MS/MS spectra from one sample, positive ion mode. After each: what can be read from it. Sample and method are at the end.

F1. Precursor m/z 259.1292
151.0865; 11 C8H11N2O+
163.0866; 10 C9H11N2O+ (loss of C2H8O4)
170.0813; 12 C8H12NO3+ (loss of C3H7NO2)
184.0843; 107 C8H12N2O3+•
185.0920; 25 C8H13N2O3+ (loss of C3H6O2)
199.1075; 10 C9H15N2O3+ (loss of C2H4O2)
208.0843; 8
211.1076; 11 C10H15N2O3+ (loss of CH4O2)
212.0790; 28 C9H12N2O4+•
213.0870; 64 C9H13N2O4+ (loss of C2H6O)
223.1078; 43 C11H15N2O3+ (loss of 2 H2O)
241.1179; 9 C11H17N2O4+ (loss of H2O)
244.1055; 217 C10H16N2O5+•
259.1288; 999 precursor
What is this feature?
C11H19N2O5+; most likely C11H18N2O5 as [M+H]+. No structure assigned. Confidence 1.00. RT 0.7 min.
Ranked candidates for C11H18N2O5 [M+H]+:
  aplysiapalythine C, CN=C1CC(O)(CO)CC(NCC(=O)O)=C1OC 0.29
  COC1=C(NC=C(O)CO)CC(O)(CO)CC1=N (in silico) 0.06
  not listed 0.65

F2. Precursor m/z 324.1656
87.0442; 102 C4H7O2+
94.0653; 65 C6H8N+
98.0601; 95 C5H8NO+
116.0706; 234 C5H10NO2+
130.0862; 356 C6H12NO2+
160.0972; 55 C7H14NO3+
172.0969; 55 C8H14NO3+
190.1070; 58 C8H16NO4+
230.1389; 56 C11H20NO4+ (loss of C2H6O4)
235.0064; 199
242.1026; 77 C11H16NO5+ (loss of C2H10O3)
274.1282; 305 C12H20NO6+ (loss of CH6O2)
292.1393; 999 C12H22NO7+ (loss of CH4O)
306.1553; 203 C13H24NO7+ (loss of H2O)
Identity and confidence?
The ion is C13H26NO8+. Class: Organooxygen compounds. Confidence 1.00. RT 0.9 min.

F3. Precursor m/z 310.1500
87.0442; 34
98.0602; 69 C5H8NO+
103.0391; 240 C4H7O3+
116.0707; 53 C5H10NO2+
130.0864; 170 C6H12NO2+
144.0657; 183 C6H10NO3+
148.0969; 366 C6H14NO3+
158.0814; 999 C7H12NO3+
218.1026; 500 C9H16NO5+ (loss of C3H8O3)
265.1802; 22
310.1488; 341 precursor
Best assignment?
The ion is C12H24NO8+. Confidence 0.97. RT 0.9 min.

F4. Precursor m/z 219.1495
95.0495; 7 C6H7O+
111.0803; 5 C7H11O+
133.0888; 5
139.0754; 9
157.0056; 6
160.1122; 40 C11H14N+ (loss of C2H5NO)
162.0766; 5
172.9433; 5
174.1279; 47 C12H16N+ (loss of CH3NO)
175.0159; 18
201.1028; 5
202.1228; 116 C13H16NO+ (loss of NH3)
203.1440; 18
219.1496; 999 precursor
What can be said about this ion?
C13H19N2O+; most likely C13H18N2O as [M+H]+. No structure assigned. Confidence 0.86. RT 1.0 min.

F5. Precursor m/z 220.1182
82.0654; 87 C5H8N+
83.0494; 220 C5H7O+
84.0445; 143 C4H6NO+
85.0286; 219 C4H5O2+
110.0601; 165 C6H8NO+
111.0442; 530 C6H7O2+
126.0551; 253 C6H8NO2+ (loss of C3H10O3)
128.0707; 979 C6H10NO2+ (loss of C3H8O3)
129.0547; 71 C6H9O3+ (loss of C3H9NO2)
142.0863; 169 C7H12NO2+ (loss of C2H6O3)
152.0706; 107 C8H10NO2+ (loss of CH8O3)
170.0813; 999 C8H12NO3+ (loss of CH6O2)
188.0919; 310 C8H14NO4+ (loss of CH4O)
202.1071; 107 C9H16NO4+ (loss of H2O)
What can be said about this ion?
C9H18NO5+; most likely C9H17NO5 as [M+H]+. No structure assigned. Class: Organooxygen compounds. Confidence 0.99. RT 1.0 min.

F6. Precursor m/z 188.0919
82.0654; 81 C5H8N+
83.0494; 198 C5H7O+
84.0446; 924 C4H6NO+
85.0286; 208 C4H5O2+
86.0601; 79 C4H8NO+
110.0602; 139 C6H8NO+ (loss of C2H6O3)
111.0441; 521 C6H7O2+ (loss of C2H7NO2)
126.0551; 999 C6H8NO2+ (loss of C2H6O2)
128.0707; 892 C6H10NO2+ (loss of C2H4O2)
129.0550; 69 C6H9O3+ (loss of C2H5NO)
146.0813; 81 C6H12NO3+ (loss of C2H2O)
152.0707; 72 C8H10NO2+ (loss of 2 H2O)
170.0812; 361 C8H12NO3+ (loss of H2O)
188.0918; 137 precursor
Best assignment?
The ion is C8H14NO4+. Class: Organooxygen compounds. Possibly formed in the source. Confidence 1.00. RT 1.0 min.

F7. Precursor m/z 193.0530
81.0344; 25
84.0572; 501
87.0264; 44 C4H7S+
97.0285; 138 C5H5O2+ (loss of C2H8O2S)
129.0373; 23
143.0160; 45 C6H7O2S+ (loss of CH6O2)
147.0475; 999 C6H11O2S+ (loss of CH2O2)
157.0319; 27
161.0267; 133 C6H9O3S+ (loss of CH4O)
193.0516; 93 precursor
Annotation?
C7H13O4S+; most likely C7H12O4S as [M+H]+. No structure assigned. Confidence 0.94. RT 1.0 min.

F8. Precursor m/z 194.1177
85.0285; 20 C4H5O2+
99.0441; 14 C5H7O2+ (loss of C6H9N)
109.0649; 12
127.0390; 82
131.0492; 21 C9H7O+ (loss of C2H9NO)
134.0965; 14 C9H12N+ (loss of C2H4O2)
137.0598; 30 C8H9O2+ (loss of C3H7N)
145.0496; 23
151.0754; 332 C9H11O2+ (loss of C2H5N)
162.0914; 20 C10H12NO+ (loss of CH4O)
163.0755; 41 C10H11O2+ (loss of CH5N)
165.0911; 197 C10H13O2+ (loss of CH3N)
179.0941; 23
194.1176; 999 precursor
Identity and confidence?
The ion is C11H16NO2+. Class: Tetrahydroisoquinolines. Confidence 1.00. RT 1.1 min.

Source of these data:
Source given for the study: Ocean Environmental Samples
Mass spectrometer: Q Exactive
This injection: method: Q Exactive LC-MS
Dataset: 220420 PlumesBlooms EnvMetabOrbi
Keywords: Ocean
Accession: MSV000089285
